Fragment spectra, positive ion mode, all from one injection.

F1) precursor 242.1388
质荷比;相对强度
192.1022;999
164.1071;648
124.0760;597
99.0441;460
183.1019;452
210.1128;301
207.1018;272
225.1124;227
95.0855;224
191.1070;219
Ion formula C12H20NO4+; adduct and structure open. Confidence 0.99. tR 171 s.
Annotated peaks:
- m/z 225.1124 C12H17O4+ (NH3 lost)
- m/z 210.1128 C11H16NO3+ (CH4O lost)
- m/z 207.1018 C12H15O3+ (H2O + NH3 lost)
- m/z 192.1022 C11H14NO2+ (CH6O2 lost)
- m/z 183.1019 C10H15O3+ (C2H5NO lost)
- m/z 164.1071 C10H14NO+ (C2H6O3 lost)
- m/z 124.0760 C7H10NO+
- m/z 99.0441 C5H7O2+
- m/z 95.0855 C7H11+

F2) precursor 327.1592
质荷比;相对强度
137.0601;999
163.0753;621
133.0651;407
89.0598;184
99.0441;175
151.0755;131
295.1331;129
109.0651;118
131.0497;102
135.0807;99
Ion formula C20H23O4+; adduct and structure open. Confidence 1.00. tR 174 s.
Candidates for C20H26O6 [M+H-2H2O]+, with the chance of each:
- Secoisolariciresinol, COc1cc(CC(CO)C(CO)Cc2ccc(O)c(OC)c2)ccc1O (30%)
- other (70%)
Annotated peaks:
- m/z 295.1331 C19H19O3+ (CH4O lost)
- m/z 163.0753 C10H11O2+
- m/z 151.0755 C9H11O2+
- m/z 137.0601 C8H9O2+
- m/z 135.0807 C9H11O+
- m/z 133.0651 C9H9O+
- m/z 131.0497 C9H7O+
- m/z 109.0651 C7H9O+
- m/z 99.0441 C5H7O2+

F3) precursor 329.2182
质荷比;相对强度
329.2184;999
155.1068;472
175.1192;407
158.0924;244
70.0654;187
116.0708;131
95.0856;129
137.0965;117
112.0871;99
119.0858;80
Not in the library, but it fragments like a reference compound (CCCC=CC(=O)NC(CCCNC(=N)N)C(=O)O) offset by +58.0419 = +C3H6O. (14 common, 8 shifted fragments) Likely C15H28N4O4, observed as [M+H]+. Treat the relationship as a lead only. tR 167 s.
Annotated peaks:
- m/z 329.2184 precursor
- m/z 175.1192 C6H15N4O2+
- m/z 158.0924 C6H12N3O2+
- m/z 155.1068 C9H15O2+
- m/z 137.0965 C9H13O+
- m/z 116.0708 C5H10NO2+
- m/z 112.0871 C5H10N3+
- m/z 70.0654 C4H8N+

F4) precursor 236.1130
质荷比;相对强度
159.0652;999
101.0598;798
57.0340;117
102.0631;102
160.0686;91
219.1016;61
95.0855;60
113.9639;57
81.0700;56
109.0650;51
C9H18NO6+; most likely C9H14O6 as [M+NH4]+. No structure assigned. Confidence 0.91. tR 174 s.
Candidates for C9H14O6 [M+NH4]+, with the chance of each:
- 1,1-diacetyloxypropan-2-yl acetate, CC(=O)OC(C)C(OC(C)=O)OC(C)=O (22%)
- triacetin, CC(=O)OCC(COC(C)=O)OC(C)=O (19%)
- 2-[1,3-bis(oxiran-2-yloxy)propan-2-yloxy]oxirane, C(OC1CO1)C(COC1CO1)OC1CO1 (4%)
- (3-acetyloxy-5-methyl-1,4-dioxan-2-yl) acetate, CC(=O)OC1OCC(C)OC1OC(C)=O (3%)
- other (52%)
Annotated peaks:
- m/z 159.0652 C7H11O4+ (C2H7NO2 lost)
- m/z 109.0650 C7H9O+
- m/z 101.0598 C5H9O2+
- m/z 95.0855 C7H11+
- m/z 81.0700 C6H9+
- m/z 57.0340 C3H5O+

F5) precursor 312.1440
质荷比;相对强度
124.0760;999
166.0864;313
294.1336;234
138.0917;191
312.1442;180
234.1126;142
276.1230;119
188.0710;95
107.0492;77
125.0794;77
Ion formula C15H22NO6+; adduct and structure open. Confidence 0.99. tR 178 s.
Annotated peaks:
- m/z 312.1442 precursor
- m/z 294.1336 C15H20NO5+ (H2O lost)
- m/z 276.1230 C15H18NO4+ (2 H2O lost)
- m/z 234.1126 C13H16NO3+ (C2H6O3 lost)
- m/z 166.0864 C9H12NO2+
- m/z 138.0917 C8H12NO+
- m/z 124.0760 C7H10NO+
- m/z 107.0492 C7H7O+

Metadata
Source: Homo sapiens
Acquired on: Q Exactive
Study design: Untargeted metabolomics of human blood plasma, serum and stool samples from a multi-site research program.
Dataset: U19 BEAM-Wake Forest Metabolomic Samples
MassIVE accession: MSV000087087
